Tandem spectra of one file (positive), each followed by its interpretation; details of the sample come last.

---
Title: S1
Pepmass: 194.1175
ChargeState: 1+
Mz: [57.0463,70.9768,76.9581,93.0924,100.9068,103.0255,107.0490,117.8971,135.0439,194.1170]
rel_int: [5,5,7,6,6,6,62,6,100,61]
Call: Composition C11H16NO2+; not identified further. Confidence 0.98. RT 7.3 min.
Peak assignments: 107.0490: C7H7O+; 135.0439: C8H7O2+; 194.1170: precursor

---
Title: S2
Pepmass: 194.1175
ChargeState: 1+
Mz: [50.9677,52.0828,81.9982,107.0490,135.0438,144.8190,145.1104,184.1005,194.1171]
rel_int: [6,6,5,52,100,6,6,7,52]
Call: Composition C11H16NO2+; not identified further. Confidence 0.98. RT 7.4 min.
Peak assignments: 107.0490: C7H7O+; 135.0438: C8H7O2+; 194.1171: precursor

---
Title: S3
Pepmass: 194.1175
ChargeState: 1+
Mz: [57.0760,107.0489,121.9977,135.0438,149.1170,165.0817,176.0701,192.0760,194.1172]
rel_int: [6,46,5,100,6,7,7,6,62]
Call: Composition C11H16NO2+; not identified further. Confidence 0.98. RT 7.5 min.
Peak assignments: 107.0489: C7H7O+; 135.0438: C8H7O2+; 194.1172: precursor

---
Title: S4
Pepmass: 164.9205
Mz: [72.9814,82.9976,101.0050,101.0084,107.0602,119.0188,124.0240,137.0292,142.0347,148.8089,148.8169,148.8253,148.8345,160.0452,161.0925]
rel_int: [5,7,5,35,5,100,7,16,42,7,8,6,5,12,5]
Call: Unassigned. RT 7.5 min.

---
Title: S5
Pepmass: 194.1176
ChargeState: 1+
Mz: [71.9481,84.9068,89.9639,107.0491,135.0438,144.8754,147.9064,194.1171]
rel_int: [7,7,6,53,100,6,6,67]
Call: Composition C11H16NO2+; not identified further. Confidence 0.99. RT 7.6 min.
Peak assignments: 107.0491: C7H7O+; 135.0438: C8H7O2+; 194.1171: precursor

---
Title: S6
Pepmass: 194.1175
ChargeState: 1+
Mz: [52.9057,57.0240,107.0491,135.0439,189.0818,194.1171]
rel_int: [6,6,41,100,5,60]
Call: Composition C11H16NO2+; not identified further. Confidence 0.99. RT 7.7 min.
Peak assignments: 107.0491: C7H7O+; 135.0439: C8H7O2+; 194.1171: precursor

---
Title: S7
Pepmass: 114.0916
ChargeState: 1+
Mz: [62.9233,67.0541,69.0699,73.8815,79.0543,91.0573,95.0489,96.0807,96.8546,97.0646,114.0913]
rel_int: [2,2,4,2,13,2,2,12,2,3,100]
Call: Composition C6H12NO+; not identified further. Confidence 1.00. RT 7.7 min.
Peak assignments: 67.0541: C5H7+; 69.0699: C5H9+; 79.0543: C6H7+; 96.0807: C6H10N+; 97.0646: C6H9O+; 114.0913: precursor

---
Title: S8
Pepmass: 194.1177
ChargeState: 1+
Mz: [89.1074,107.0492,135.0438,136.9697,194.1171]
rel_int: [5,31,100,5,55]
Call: Composition C11H16NO2+; not identified further. Confidence 0.99. RT 7.7 min.
Peak assignments: 107.0492: C7H7O+; 135.0438: C8H7O2+; 194.1171: precursor

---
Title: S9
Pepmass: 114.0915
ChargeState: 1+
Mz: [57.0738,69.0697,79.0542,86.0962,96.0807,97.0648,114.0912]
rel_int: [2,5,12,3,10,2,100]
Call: Composition C6H12NO+; not identified further. Confidence 1.00. RT 7.9 min.
Peak assignments: 69.0697: C5H9+; 79.0542: C6H7+; 86.0962: C5H12N+; 96.0807: C6H10N+; 97.0648: C6H9O+; 114.0912: precursor

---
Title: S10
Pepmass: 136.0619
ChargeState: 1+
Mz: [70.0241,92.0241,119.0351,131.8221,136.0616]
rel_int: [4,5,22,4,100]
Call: Composition C5H6N5+; not identified further. Likely class: Imidazopyrimidines. Confidence 1.00. RT 7.9 min.
Peak assignments: 92.0241: C4H2N3+; 119.0351: C5H3N4+; 136.0616: precursor

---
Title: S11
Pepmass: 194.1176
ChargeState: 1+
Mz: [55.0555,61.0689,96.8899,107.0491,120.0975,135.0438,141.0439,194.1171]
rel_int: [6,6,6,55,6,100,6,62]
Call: Composition C11H16NO2+; not identified further. Confidence 0.99. RT 8.0 min.
Peak assignments: 107.0491: C7H7O+; 135.0438: C8H7O2+; 194.1171: precursor

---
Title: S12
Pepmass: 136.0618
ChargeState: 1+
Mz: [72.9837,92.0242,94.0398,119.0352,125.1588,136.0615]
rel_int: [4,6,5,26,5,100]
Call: Composition C5H6N5+; not identified further. Likely class: Imidazopyrimidines. Confidence 1.00. RT 8.0 min.
Peak assignments: 92.0242: C4H2N3+; 94.0398: C4H4N3+; 119.0352: C5H3N4+; 136.0615: precursor

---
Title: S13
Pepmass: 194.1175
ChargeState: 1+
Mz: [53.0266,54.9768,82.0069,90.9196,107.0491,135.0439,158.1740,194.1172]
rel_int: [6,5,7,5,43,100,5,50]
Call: Composition C11H16NO2+; not identified further. Confidence 0.98. RT 8.1 min.
Peak assignments: 107.0491: C7H7O+; 135.0439: C8H7O2+; 194.1172: precursor

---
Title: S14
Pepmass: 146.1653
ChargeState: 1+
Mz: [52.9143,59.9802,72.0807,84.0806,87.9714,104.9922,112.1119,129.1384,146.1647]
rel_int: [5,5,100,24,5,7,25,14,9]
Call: Best structure, with high confidence: spermidine, NCCCCNCCCN (C7H19N3, [M+H]+). Likely class: Organonitrogen compounds. Confidence 0.95. RT 8.2 min.
Candidates for C7H19N3 [M+H]+, with the chance of each: 95% spermidine, NCCCCNCCCN; 5% something else
Peak assignments: 72.0807: C4H10N+ (*CCCCN); 129.1384: C7H17N2+; 146.1647: precursor

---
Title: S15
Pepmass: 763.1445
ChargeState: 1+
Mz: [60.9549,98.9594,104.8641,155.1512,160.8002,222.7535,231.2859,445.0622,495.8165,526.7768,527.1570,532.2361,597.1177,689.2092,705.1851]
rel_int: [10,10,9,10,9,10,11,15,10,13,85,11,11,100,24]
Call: No confident match or formula. RT 8.2 min.

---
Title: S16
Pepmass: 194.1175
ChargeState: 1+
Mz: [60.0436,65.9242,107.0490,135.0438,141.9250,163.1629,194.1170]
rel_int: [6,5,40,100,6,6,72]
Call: Composition C11H16NO2+; not identified further. Confidence 0.99. RT 8.3 min.
Peak assignments: 60.0436: C2H6NO+; 107.0490: C7H7O+; 135.0438: C8H7O2+; 194.1170: precursor

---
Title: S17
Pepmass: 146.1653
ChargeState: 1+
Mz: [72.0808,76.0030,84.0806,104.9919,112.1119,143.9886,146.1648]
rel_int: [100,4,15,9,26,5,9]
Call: Best structure, with high confidence: spermidine, NCCCCNCCCN (C7H19N3, [M+H]+). Likely class: Organonitrogen compounds. Confidence 0.95. RT 8.3 min.
Candidates for C7H19N3 [M+H]+, with the chance of each: 95% spermidine, NCCCCNCCCN; 5% something else
Peak assignments: 72.0808: C4H10N+ (*CCCCN); 146.1648: precursor

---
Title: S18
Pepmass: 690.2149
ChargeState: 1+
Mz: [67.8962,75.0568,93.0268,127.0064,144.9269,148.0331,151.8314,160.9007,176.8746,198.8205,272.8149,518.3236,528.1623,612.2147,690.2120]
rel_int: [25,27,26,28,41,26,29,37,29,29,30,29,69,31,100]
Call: Unassigned. RT 8.3 min.

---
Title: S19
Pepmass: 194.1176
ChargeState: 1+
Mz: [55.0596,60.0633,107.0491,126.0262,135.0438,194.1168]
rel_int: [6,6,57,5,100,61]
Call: Composition C11H16NO2+; not identified further. Confidence 0.99. RT 8.4 min.
Peak assignments: 107.0491: C7H7O+; 135.0438: C8H7O2+; 194.1168: precursor

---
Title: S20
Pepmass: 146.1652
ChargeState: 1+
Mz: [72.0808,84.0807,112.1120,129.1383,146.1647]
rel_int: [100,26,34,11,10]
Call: Best structure, with high confidence: spermidine, NCCCCNCCCN (C7H19N3, [M+H]+). Likely class: Organonitrogen compounds. Confidence 0.96. RT 8.4 min.
Candidates for C7H19N3 [M+H]+, with the chance of each: 96% spermidine, NCCCCNCCCN; 4% something else
Peak assignments: 72.0808: C4H10N+ (*CCCCN); 129.1383: C7H17N2+; 146.1647: precursor

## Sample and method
Acquired on: Thermo Fusion
Run details: material: metabolite standards; run type: standard; method: positive ion mode
Study: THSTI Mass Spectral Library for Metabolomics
Tags: metabolomics, standards
